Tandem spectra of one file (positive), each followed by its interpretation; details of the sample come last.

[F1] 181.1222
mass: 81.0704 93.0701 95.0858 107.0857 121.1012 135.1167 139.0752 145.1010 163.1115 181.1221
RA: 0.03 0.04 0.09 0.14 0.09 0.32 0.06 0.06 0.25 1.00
ann: [C6H9+] [C7H9+] [C7H11+] [C8H11+] - - [C8H11O2+] - [C11H15O+] [C11H17O2+ precursor]
Interpretation: Level 2: Dihydroactinidiolide | C11H16O2 | [M+H]+ | O1C(=O)C=C2C(C)(C)CCCC12C. Belongs to Benzofurans. It comes off at 3.7 min.

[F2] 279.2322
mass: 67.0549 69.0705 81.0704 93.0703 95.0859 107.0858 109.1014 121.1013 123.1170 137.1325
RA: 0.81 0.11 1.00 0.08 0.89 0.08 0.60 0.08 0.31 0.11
ann: [C5H7+] [C5H9+] [C6H9+] [C7H9+] [C7H11+] [C8H11+] [C8H13+] - - [C10H17+]
Interpretation: [M+H-H2O]+ of FA 18:2;O, C18H32O3; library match, given at the level the spectrum supports. Compound class: fatty acid. It comes off at 6.9 min.

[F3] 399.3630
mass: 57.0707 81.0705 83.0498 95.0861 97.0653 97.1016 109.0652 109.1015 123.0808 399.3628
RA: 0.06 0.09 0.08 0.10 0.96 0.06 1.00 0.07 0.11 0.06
ann: - [C6H9+] [C5H7O+] [C7H11+] [C6H9O+] [C7H13+] [C7H9O+] - [C8H11O+] [C28H47O+ precursor]
Interpretation: Neutral formula C28H46O ([M+H]+); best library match Brassicasterol, SMILES CC(C)C(C)C=CC(C)C1CCC2C3CC=C4CC(O)CCC4(C)C3CCC12C. Belongs to Lipids and lipid-like molecules / Steroids and steroid derivatives. It comes off at 9.7 min.

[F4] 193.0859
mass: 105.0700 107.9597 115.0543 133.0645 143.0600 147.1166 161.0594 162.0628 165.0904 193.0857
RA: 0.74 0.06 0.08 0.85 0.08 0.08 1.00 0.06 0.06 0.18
ann: [C8H9+] - [C9H7+] [C9H9O+] - - [C10H9O2+] - [C10H13O2+] [C11H13O3+ precursor]
Interpretation: [M+H-H2O]+ of Sinapyl alcohol (C11H14O4); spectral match. COc1cc(C=CCO)cc(OC)c1O. Belongs to Benzenoids / Phenols. It comes off at 3.2 min.

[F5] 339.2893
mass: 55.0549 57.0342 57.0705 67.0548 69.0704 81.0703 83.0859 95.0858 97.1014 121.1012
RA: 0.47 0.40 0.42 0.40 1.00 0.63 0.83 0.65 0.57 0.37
ann: [C4H7+] [C3H5O+] [C4H9+] [C5H7+] [C5H9+] [C6H9+] [C6H11+] [C7H11+] [C7H13+] -
Interpretation: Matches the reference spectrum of MG 18:1: C21H40O4, ion [M+H-H2O]+. The chain is known only by its carbons and double bonds. Class: monoacylglycerol. It comes off at 7.5 min.

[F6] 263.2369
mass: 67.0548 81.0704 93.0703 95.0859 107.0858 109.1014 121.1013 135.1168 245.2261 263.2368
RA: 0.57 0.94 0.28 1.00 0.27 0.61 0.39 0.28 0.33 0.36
ann: [C5H7+] [C6H9+] [C7H9+] [C7H11+] [C8H11+] [C8H13+] - - - [C18H31O+ precursor]
Interpretation: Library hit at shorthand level: FA 18:2 | C18H32O2 | [M+H-H2O]+. Compound class: fatty acid. It comes off at 5.9 min.

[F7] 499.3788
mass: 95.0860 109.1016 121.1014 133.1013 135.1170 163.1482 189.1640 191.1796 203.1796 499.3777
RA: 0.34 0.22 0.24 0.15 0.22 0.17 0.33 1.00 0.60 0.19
ann: [C7H11+] [C8H13+] - - - [C12H19+] [C14H21+] [C14H23+] [C15H23+] [C32H51O4+ precursor]
Interpretation: Level 3: C32H50O4 | [M+H]+ | Ursolic acid 3-acetate or isomer | CC(=O)OC1CCC2(C)C(CCC3(C)C2CC=C2C4C(C)C(C)CCC4(C(=O)O)CCC23C)C1(C)C The isomer Oleanolic acid 3-acetate (CC(=O)OC1CCC2(C)C(CCC3(C)C2CC=C2C4CC(C)(C)CCC4(C(=O)O)CCC23C)C1(C)C) fits about as well. Compound class: Prenol lipids. It comes off at 7.8 min.

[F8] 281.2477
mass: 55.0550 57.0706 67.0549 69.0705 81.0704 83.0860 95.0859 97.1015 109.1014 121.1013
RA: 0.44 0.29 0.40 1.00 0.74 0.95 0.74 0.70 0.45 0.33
ann: [C4H7+] [C4H9+] [C5H7+] [C5H9+] [C6H9+] [C6H11+] [C7H11+] [C7H13+] [C8H13+] -
Interpretation: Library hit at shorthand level: FA 18:2 | C18H32O2 | [M+H]+. Compound class: fatty acid. It comes off at 5.9 min.

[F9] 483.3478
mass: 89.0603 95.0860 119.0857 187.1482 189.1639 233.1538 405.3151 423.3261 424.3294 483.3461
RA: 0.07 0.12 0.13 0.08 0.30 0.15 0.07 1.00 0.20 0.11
ann: - [C7H11+] [C9H11+] [C14H19+] [C14H21+] [C15H21O2+] [C29H41O+] [C29H43O2+] - [C31H47O4+ precursor]
Interpretation: [M+H]+ of C31H46O4; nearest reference COC(=O)C1(C)CCC2(C)CCC3(C)C(=CC(=O)C4C5(C)CCC(=O)C(C)(C)C5CCC43C)C2C1, or a close isomer. Alternative with the same formula: COC(=O)C1(C)CCC2(C)CCC3(C)C(=C2C1)CC(=O)C1C2(C)CCC(=O)C(C)(C)C2CCC13C. Belongs to Lipids and lipid-like molecules / Prenol lipids. It comes off at 7.2 min.

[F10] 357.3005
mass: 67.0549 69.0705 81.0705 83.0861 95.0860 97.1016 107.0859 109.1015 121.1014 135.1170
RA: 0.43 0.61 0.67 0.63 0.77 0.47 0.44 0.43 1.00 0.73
ann: [C5H7+] [C5H9+] [C6H9+] [C6H11+] [C7H11+] [C7H13+] [C8H11+] [C8H13+] - -
Interpretation: C21H40O4, seen as [M+H]+: MG 18:1. Belongs to monoacylglycerol. It comes off at 7.5 min.

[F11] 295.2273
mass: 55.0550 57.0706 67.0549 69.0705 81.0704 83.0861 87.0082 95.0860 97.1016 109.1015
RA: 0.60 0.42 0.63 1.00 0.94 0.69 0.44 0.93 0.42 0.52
ann: [C4H7+] [C4H9+] [C5H7+] [C5H9+] [C6H9+] [C6H11+] - [C7H11+] [C7H13+] [C8H13+]
Interpretation: Level 3: C18H30O3 | [M+H]+ | FA 18:3;O or isomer. Compound class: fatty acid. It comes off at 7.5 min.

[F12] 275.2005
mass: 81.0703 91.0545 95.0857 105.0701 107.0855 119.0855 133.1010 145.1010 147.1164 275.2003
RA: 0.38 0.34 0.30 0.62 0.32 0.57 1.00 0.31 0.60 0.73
ann: [C6H9+] [C7H7+] [C7H11+] [C8H9+] [C8H11+] [C9H11+] - - - [C18H27O2+ precursor]
Interpretation: C18H28O3, seen as [M+H-H2O]+: FA 18:4;O. (fatty acid). It comes off at 3.4 min.

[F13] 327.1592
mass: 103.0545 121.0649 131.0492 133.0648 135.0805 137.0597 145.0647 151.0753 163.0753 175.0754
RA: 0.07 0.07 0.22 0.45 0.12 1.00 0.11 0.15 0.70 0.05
ann: [C8H7+] [C8H9O+] [C9H7O+] [C9H9O+] [C9H11O+] [C8H9O2+] [C10H9O+] [C9H11O2+] [C10H11O2+] [C11H11O2+]
Interpretation: [M+H-2H2O]+ of Secoisolariciresinol (C20H26O6); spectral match. COc1cc(CC(CO)C(CO)Cc2ccc(O)c(OC)c2)ccc1O. Class: Lignans, neolignans and related compounds > Dibenzylbutane lignans. It comes off at 2.3 min.

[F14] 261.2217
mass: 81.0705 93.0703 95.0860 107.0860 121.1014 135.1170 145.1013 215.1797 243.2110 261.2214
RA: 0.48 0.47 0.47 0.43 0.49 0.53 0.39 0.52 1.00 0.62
ann: [C6H9+] [C7H9+] [C7H11+] [C8H11+] - - - [C16H23+] [C18H27+] [C18H29O+ precursor]
Interpretation: C18H30O2, seen as [M+H-H2O]+: FA 18:3. Belongs to fatty acid. It comes off at 6.9 min.

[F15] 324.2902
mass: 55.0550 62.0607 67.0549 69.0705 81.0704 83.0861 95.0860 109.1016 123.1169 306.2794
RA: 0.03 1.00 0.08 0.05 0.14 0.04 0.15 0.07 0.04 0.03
ann: [C4H7+] [C2H8NO+] [C5H7+] [C5H9+] [C6H9+] [C6H11+] [C7H11+] [C8H13+] - [C20H36NO+]
Interpretation: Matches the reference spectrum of NAE 18:2: C20H37NO2, ion [M+H]+. (N-acylethanolamine). It comes off at 6.5 min.

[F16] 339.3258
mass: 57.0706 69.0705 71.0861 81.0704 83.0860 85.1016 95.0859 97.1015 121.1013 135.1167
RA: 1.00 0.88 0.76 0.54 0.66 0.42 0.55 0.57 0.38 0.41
ann: [C4H9+] [C5H9+] [C5H11+] [C6H9+] [C6H11+] [C6H13+] [C7H11+] [C7H13+] - -
Interpretation: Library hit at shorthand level: FA 22:1 | C22H42O2 | [M+H]+. Belongs to fatty acid. It comes off at 7.7 min.

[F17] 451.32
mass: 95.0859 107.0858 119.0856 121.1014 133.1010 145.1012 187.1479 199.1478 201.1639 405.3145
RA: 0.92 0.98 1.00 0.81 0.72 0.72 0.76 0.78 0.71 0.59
ann: - [C8H11+] [C9H11+] - - - [C14H19+] [C15H19+] [C15H21+] [C29H41O+]
Interpretation: Level 3: C30H42O3 | [M+H]+ | Dysolenticin B or isomer | CC(C)=CC1C=C(C2CCC3(C)C4=CCC5C(C)(C)C(=O)CCC5(C)C4CCC23C)C(=O)O1. Belongs to Lipids and lipid-like molecules / Prenol lipids. It comes off at 3.9 min.

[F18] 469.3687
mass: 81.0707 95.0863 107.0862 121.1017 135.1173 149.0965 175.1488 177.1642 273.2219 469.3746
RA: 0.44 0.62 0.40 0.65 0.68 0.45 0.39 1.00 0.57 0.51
ann: [C6H9+] [C7H11+] [C8H11+] - - - [C13H19+] [C13H21+] - -
Interpretation: Tentative: methyl betulonate (C31H48O3, [M+H]+), C=C(C)C1CCC2(C(=O)OC)CCC3(C)C(CCC4C5(C)CCC(=O)C(C)(C)C5CCC43C)C12, or a close isomer. (Lipids and lipid-like molecules > Prenol lipids). It comes off at 8.7 min.

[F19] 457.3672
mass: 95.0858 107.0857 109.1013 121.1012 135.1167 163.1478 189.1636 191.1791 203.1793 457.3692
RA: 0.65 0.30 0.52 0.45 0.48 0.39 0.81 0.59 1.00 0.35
ann: [C7H11+] [C8H11+] [C8H13+] - - [C12H19+] [C14H21+] [C14H23+] [C15H23+] [C30H49O3+ precursor]
Interpretation: C30H48O3, [M+H]+: Ursolic acid or an isomer (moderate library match). CC1CCC2(C(=O)O)CCC3(C)C(=CCC4C5(C)CCC(O)C(C)(C)C5CCC43C)C2C1C Ambiguous: Oleanolic acid (CC1(C)CCC2(C(=O)O)CCC3(C)C(=CCC4C5(C)CCC(O)C(C)(C)C5CCC43C)C2C1) fits too. Compound class: Lipids and lipid-like molecules / Prenol lipids. It comes off at 5.4 min.

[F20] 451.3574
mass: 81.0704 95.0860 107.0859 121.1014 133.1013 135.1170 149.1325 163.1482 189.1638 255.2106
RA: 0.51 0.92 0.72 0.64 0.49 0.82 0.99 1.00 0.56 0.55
ann: [C6H9+] [C7H11+] [C8H11+] - - - [C11H17+] [C12H19+] [C14H21+] -
Interpretation: Level 2: methyl betulonate | C31H48O3 | [M+H-H2O]+ | C=C(C)C1CCC2(C(=O)OC)CCC3(C)C(CCC4C5(C)CCC(=O)C(C)(C)C5CCC43C)C12. Class: Lipids and lipid-like molecules > Prenol lipids. It comes off at 7.6 min.

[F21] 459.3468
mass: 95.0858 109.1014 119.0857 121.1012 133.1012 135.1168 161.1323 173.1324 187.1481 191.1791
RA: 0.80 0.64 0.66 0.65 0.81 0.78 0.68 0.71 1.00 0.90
ann: [C7H11+] [C8H13+] [C9H11+] - - - [C12H17+] [C13H17+] [C14H19+] [C14H23+]
Interpretation: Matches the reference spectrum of Platanic acid. Formula C29H46O4, ion [M+H]+, structure CC(=O)C1CCC2(C(=O)O)CCC3(C)C(CCC4C5(C)CCC(O)C(C)(C)C5CCC43C)C12. (Lipids and lipid-like molecules / Steroids and steroid derivatives). It comes off at 5.2 min.

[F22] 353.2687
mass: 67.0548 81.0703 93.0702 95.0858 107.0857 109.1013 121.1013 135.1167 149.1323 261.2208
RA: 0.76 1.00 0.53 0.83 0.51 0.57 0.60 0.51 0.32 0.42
ann: [C5H7+] [C6H9+] [C7H9+] [C7H11+] [C8H11+] [C8H13+] - - [C11H17+] [C18H29O+]
Interpretation: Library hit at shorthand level: MG 18:3 | C21H36O4 | [M+H]+. Double-bond position and branching are not determined. Belongs to monoacylglycerol. It comes off at 5.3 min.

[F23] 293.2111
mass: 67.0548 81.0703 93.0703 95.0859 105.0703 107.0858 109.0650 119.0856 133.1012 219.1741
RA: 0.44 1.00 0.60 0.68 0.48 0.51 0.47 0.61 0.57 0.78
ann: [C5H7+] [C6H9+] [C7H9+] [C7H11+] [C8H9+] [C8H11+] [C7H9O+] [C9H11+] - -
Interpretation: FA 18:3;O2, C18H30O4, [M+H-H2O]+ (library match). Class: fatty acid. It comes off at 5.5 min.

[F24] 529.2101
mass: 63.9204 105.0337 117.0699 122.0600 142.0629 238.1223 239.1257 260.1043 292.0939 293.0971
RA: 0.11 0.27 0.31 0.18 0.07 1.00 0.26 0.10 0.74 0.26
ann: - [C7H5O+] [C9H9+] [C7H8NO+] - [C16H16NO+] - [C16H15NNaO+] [C16H15NNaO3+] -
Interpretation: Formula C32H30N2O4, ion [M+Na]+. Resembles Asperphenamate (O=C(NC(COC(=O)C(Cc1ccccc1)NC(=O)c1ccccc1)Cc1ccccc1)c1ccccc1) but not peak for peak; possibly an isomer. Compound class: Carboxylic acids and derivatives. It comes off at 5.4 min.

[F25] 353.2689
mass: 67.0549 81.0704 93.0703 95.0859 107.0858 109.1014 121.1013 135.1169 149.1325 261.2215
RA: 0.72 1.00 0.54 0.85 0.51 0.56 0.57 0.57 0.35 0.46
ann: [C5H7+] [C6H9+] [C7H9+] [C7H11+] [C8H11+] [C8H13+] - - [C11H17+] [C18H29O+]
Interpretation: Lipid MG 18:3 (C21H36O4, [M+H]+), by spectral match. (monoacylglycerol). It comes off at 5.8 min.

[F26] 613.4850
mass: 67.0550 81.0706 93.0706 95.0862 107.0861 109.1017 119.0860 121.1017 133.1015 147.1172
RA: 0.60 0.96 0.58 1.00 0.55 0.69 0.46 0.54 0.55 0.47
ann: [C5H7+] [C6H9+] [C7H9+] [C7H11+] [C8H11+] [C8H13+] [C9H11+] - - -
Interpretation: Lipid DG 36:6 (C39H64O5, [M+H]+), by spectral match. Compound class: diacylglycerol. It comes off at 8.5 min.

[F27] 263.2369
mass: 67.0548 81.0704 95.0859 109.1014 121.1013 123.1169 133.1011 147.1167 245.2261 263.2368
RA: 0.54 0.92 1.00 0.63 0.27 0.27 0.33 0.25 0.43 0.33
ann: [C5H7+] [C6H9+] [C7H11+] [C8H13+] - - - - [C18H29+] [C18H31O+ precursor]
Interpretation: C18H30O, seen as [M+H]+. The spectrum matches 2,4,6-Tri-tert-butylphenol, CC(C)(C)c1cc(C(C)(C)C)c(O)c(C(C)(C)C)c1 (MSI level 2). Belongs to Benzenoids / Benzene and substituted derivatives. It comes off at 7.4 min.

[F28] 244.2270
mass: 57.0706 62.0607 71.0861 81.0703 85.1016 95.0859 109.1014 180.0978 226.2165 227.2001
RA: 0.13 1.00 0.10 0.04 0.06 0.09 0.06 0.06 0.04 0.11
ann: [C4H9+] [C2H8NO+] [C5H11+] [C6H9+] [C6H13+] [C7H11+] [C8H13+] - [C14H28NO+] [C14H27O2+]
Interpretation: Level 2: N-lauroylethanolamine | C14H29NO2 | [M+H]+ | CCCCCCCCCCCC(=O)NCCO Chain isomers are possible. Class: Organic nitrogen compounds > Organonitrogen compounds. It comes off at 5.1 min.

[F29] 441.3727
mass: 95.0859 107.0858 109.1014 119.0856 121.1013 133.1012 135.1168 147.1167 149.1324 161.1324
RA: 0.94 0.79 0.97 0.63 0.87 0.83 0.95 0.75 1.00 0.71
ann: [C7H11+] [C8H11+] [C8H13+] [C9H11+] - - - - [C11H17+] [C12H17+]
Interpretation: Formula C30H48O2, ion [M+H]+. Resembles 22-Hydoxy-2-hopen-1-one (CC(C)(O)C1CCC2(C)C1CCC1(C)C2CCC2C3(C)C(=O)C=CC(C)(C)C3CCC21C) but not peak for peak; possibly an isomer. It comes off at 5.8 min.

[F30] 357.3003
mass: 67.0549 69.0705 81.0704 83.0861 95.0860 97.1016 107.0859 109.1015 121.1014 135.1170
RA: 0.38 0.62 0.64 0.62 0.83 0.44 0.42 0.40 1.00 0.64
ann: [C5H7+] [C5H9+] [C6H9+] [C6H11+] [C7H11+] [C7H13+] [C8H11+] [C8H13+] - -
Interpretation: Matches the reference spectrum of MG 18:1: C21H40O4, ion [M+H]+. (monoacylglycerol). It comes off at 6.7 min.

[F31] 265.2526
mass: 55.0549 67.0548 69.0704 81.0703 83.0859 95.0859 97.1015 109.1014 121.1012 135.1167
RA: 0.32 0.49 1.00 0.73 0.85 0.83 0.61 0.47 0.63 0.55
ann: [C4H7+] [C5H7+] [C5H9+] [C6H9+] [C6H11+] [C7H11+] [C7H13+] [C8H13+] - -
Interpretation: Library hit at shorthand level: FA 18:1 | C18H34O2 | [M+H-H2O]+. (fatty acid). It comes off at 7.5 min.

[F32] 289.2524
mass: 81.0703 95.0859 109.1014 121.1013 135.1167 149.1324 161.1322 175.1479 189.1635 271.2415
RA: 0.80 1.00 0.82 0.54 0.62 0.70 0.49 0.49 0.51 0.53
ann: [C6H9+] [C7H11+] [C8H13+] - - [C11H17+] [C12H17+] [C13H19+] [C14H21+] [C20H31+]
Interpretation: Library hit: CC(=CCCC(C)C1CCC(C)C12CC=C(C)C(O)C2)CO; C20H34O2; [M+H-H2O]+. The isomer FA 20:3 fits about as well. It comes off at 5.0 min.

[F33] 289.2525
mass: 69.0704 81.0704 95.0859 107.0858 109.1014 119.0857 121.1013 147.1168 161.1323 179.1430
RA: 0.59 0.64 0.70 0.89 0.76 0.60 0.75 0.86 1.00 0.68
ann: [C5H9+] [C6H9+] [C7H11+] [C8H11+] [C8H13+] [C9H11+] - - [C12H17+] -
Interpretation: C20H34O2, [M+H-H2O]+, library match (level 2). SMILES C1(C(C)CCC=C(C)CO)CCC(C)C12CC=C(C)C(O)C2 Alternative with the same formula: FA 20:3. It comes off at 6.0 min.

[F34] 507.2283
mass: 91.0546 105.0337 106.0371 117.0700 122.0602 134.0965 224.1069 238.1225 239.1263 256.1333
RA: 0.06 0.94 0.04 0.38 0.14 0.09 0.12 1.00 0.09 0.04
ann: - [C7H5O+ benzoyl] - [C9H9+] [C7H8NO+] [C9H12N+] [C15H14NO+] [C16H16NO+] - -
Interpretation: C32H30N2O4, seen as [M+H]+. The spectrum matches Asperphenamate, O=C(NC(COC(=O)C(Cc1ccccc1)NC(=O)c1ccccc1)Cc1ccccc1)c1ccccc1 (MSI level 2). Belongs to Organic acids and derivatives / Carboxylic acids and derivatives. It comes off at 5.4 min.

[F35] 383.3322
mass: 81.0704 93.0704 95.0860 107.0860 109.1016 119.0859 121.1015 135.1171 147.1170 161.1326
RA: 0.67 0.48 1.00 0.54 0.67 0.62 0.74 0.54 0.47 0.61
ann: [C6H9+] [C7H9+] [C7H11+] [C8H11+] [C8H13+] [C9H11+] - - - [C12H17+]
Interpretation: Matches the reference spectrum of 24-oxocholesterol (LMST01010133). Formula C27H44O2, ion [M+H-H2O]+, structure CC(C)C(=O)CCC(C)C1CCC2C3CC=C4CC(O)CCC4(C)C3CCC12C. (Lipids and lipid-like molecules / Steroids and steroid derivatives). It comes off at 8.0 min.

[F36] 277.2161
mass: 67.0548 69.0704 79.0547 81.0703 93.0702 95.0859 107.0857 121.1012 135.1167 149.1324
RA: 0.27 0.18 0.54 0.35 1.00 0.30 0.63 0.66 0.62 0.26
ann: [C5H7+] [C5H9+] [C6H7+] [C6H9+] [C7H9+] [C7H11+] [C8H11+] - - [C11H17+]
Interpretation: C18H30O3, seen as [M+H-H2O]+: FA 18:3;O. Belongs to fatty acid. It comes off at 5.4 min.

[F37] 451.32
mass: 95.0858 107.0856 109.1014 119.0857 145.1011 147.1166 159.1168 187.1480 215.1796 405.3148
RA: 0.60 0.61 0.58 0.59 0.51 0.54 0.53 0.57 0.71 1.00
ann: - [C8H11+] - [C9H11+] - - - [C14H19+] [C16H23+] [C29H41O+]
Interpretation: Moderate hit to Dysolenticin B, CC(C)=CC1C=C(C2CCC3(C)C4=CCC5C(C)(C)C(=O)CCC5(C)C4CCC23C)C(=O)O1; C30H42O3 as [M+H]+. The formula is firmer than the structure. Class: Lipids and lipid-like molecules / Prenol lipids. It comes off at 5.3 min.

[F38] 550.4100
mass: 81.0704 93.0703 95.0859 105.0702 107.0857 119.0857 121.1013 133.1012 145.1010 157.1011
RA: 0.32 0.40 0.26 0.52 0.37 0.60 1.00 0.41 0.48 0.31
ann: [C6H9+] [C7H9+] [C7H11+] [C8H9+] [C8H11+] [C9H11+] - - - [C12H13+]
Interpretation: Level 3: C32H52O6 | [M+NH4]+ | alisol A 24-acetate or isomer | CC(=O)OC(C(O)CC(C)C1=C2CC(O)C3C4(C)CCC(=O)C(C)(C)C4CCC3(C)C2(C)CC1)C(C)(C)O. Compound class: Prenol lipids. It comes off at 9.1 min.

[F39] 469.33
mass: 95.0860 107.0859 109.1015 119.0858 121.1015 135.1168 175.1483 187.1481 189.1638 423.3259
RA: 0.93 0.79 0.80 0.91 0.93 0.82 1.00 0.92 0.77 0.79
ann: [C7H11+] [C8H11+] [C8H13+] [C9H11+] - - [C13H19+] [C14H19+] [C14H21+] [C29H43O2+]
Interpretation: [M+H]+ of C30H44O4; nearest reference CC1(C(=O)O)CCC2(C)CCC3(C)C(=C2C1)CC(=O)C1C2(C)CCC(=O)C(C)(C)C2CCC13C, or a close isomer. It comes off at 5.6 min.

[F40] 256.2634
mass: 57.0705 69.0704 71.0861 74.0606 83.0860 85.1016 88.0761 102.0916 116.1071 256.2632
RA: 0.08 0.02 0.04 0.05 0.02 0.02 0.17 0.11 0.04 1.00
ann: [C4H9+] [C5H9+] [C5H11+] [C3H8NO+] [C6H11+] [C6H13+] [C4H10NO+] [C5H12NO+] [C6H14NO+] [C16H34NO+ precursor]
Interpretation: [M+H]+ of Palmitamide (C16H33NO); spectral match. C(CCCCCCCC)CCCCCCC(N)=O Shorthand FA 16:0 amide. Chain, branch and double-bond positions are not determined. Class: Lipids and lipid-like molecules / Fatty Acyls. It comes off at 7.2 min.

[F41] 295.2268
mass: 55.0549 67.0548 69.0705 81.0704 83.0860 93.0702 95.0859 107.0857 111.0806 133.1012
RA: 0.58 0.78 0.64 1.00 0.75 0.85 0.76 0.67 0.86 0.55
ann: [C4H7+] [C5H7+] [C5H9+] [C6H9+] [C6H11+] [C7H9+] [C7H11+] [C8H11+] - -
Interpretation: C18H30O3, [M+H]+: FA 18:3;O or an isomer (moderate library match). Class: fatty acid. It comes off at 5.8 min.

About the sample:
Sample origin: Euphorbiaceae
Acquired on: Q-Exactive Plus
Preparation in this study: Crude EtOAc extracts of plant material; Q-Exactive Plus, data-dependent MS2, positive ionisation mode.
Extract: ethyl acetate
Setting: New Caledonia
Method: Q-Exactive Plus, ddMS2, positive mode
Material: plant crude extract
Study: New Caledonian Euphorbiaceae part1
